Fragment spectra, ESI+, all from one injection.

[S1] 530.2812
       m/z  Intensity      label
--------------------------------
   55.0551         14    C4H7+
   57.0343         14   C3H5O+
   59.0500         31   C3H7O+
   67.0550         50    C5H7+
   81.0706         12    C6H9+
   87.0446         58  C4H7O2+
   97.0287          9  C5H5O2+
  109.1016         51   C8H13+
  121.0287          9  C7H5O2+
  125.0962          8  C8H13O+
  155.1065          9 C9H15O2+
  173.1172         36 C9H17O3+
  229.1435        100 C12H21O4+
  257.1388          8 C13H21O5+
ID: Ion C22H44NO13+, likely [M+NH4]+ of C22H40O13; structure open. Confidence 0.96. Collision energy 27.5.

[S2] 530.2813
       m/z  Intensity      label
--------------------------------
   55.0551         11    C4H7+
   57.0343         11   C3H5O+
   59.0500         35   C3H7O+
   67.0551         46    C5H7+
   79.0550          7    C6H7+
   81.0706         11    C6H9+
   83.0862          7   C6H11+
   85.0291          7  C4H5O2+
   87.0447         77  C4H7O2+
   97.0289          7  C5H5O2+
  109.1016         53   C8H13+
  173.1173         31 C9H17O3+
  229.1434        100 C12H21O4+
  257.1378         13
ID: Ion C22H44NO13+, likely [M+NH4]+ of C22H40O13; structure open. Confidence 0.96. Collision energy 27.5.

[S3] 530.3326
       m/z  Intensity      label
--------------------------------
   67.0551         25    C5H7+
   79.0550         27    C6H7+
   81.0342         66   C5H5O+
   81.0706         27    C6H9+
   83.0862         24   C6H11+
   85.0291         25  C4H5O2+
   91.0548         35    C7H7+
   95.0497         27   C6H7O+
  105.0703         26    C8H9+
  193.1225         62 C12H17O2+
  211.1329        100 C12H19O3+
  267.1594         28 C15H23O4+
  285.1697         98 C15H25O5+
  495.2953         40 C27H43O8+ (loss of H2O + NH3)
ID: Ion C27H48NO9+, likely [M+NH4]+ of C27H44O9; structure open. Confidence 0.97. Collision energy 27.5.

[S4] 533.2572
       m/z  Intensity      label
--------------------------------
   57.0707          2    C4H9+
  287.0550          7
  313.1635          2 C14H26NaO6+
  335.0950          4 C11H20NaO10+
  445.2045         35 C19H34NaO10+ (loss of C4H8O2)
  533.2569        100 C23H42NaO12+ (precursor)
ID: Ion C23H42NaO12+, likely [M+Na]+ of C23H42O12; structure open. Confidence 0.94. Collision energy 27.5.

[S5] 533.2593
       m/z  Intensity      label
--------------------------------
   69.0343         31   C4H5O+
   81.0342         13   C5H5O+
   85.0291        100  C4H5O2+
   97.0290         34  C5H5O2+
  123.0807         21  C8H11O+
  127.0392         27  C6H7O3+
  135.0806         32  C9H11O+
  145.0496         40  C6H9O4+
  165.1275         21 C11H17O+
  191.1431         92 C13H19O+
  193.1590         12 C13H21O+
  209.1537         16 C13H21O2+
  371.2065         12 C19H31O7+
  533.2599         44 C25H41O12+ (precursor)
ID: Composition C25H41O12+; not identified further. Confidence 0.98. Collision energy 27.5.

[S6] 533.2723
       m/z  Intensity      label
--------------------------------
   67.0550          2    C5H7+
   79.0549          1    C6H7+
   81.0341          1   C5H5O+
   81.0706          2    C6H9+
   91.0548          2    C7H7+
   93.0704          2    C7H9+
   95.0860          1   C7H11+
  105.0704          1    C8H9+
  119.0860          1   C9H11+
  249.1099          2 C12H18NaO4+
  251.1252          5 C12H20NaO4+
  305.1365          2 C15H22NaO5+
  307.1518          5 C15H24NaO5+
  533.2720        100 C27H42NaO9+ (precursor)
ID: Ion C27H42NaO9+, likely [M+Na]+ of C27H42O9; structure open. Confidence 0.95. Collision energy 27.5.

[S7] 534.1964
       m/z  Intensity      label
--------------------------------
   93.0704          5    C7H9+
  121.1014          6   C9H13+
  149.0962         12 C10H13O+
  178.0499         78 C9H8NO3+
  206.0448        100 C10H8NO4+
  516.1868         15 C26H30NO10+ (loss of H2O)
ID: Composition C26H32NO11+; not identified further. Confidence 0.99. Collision energy 27.5.

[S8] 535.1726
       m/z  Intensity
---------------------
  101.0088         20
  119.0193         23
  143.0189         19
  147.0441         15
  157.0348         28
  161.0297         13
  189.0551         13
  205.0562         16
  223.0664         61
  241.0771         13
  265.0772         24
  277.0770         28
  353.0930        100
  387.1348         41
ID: Unassigned. Collision energy 27.5.

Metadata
Species named by the depositors: Gardenia jasminoides
Acquired on: Q Exactive
Dataset: Reference metabolome of Gardenia jasminoides, several tissues, redundant spectra removed
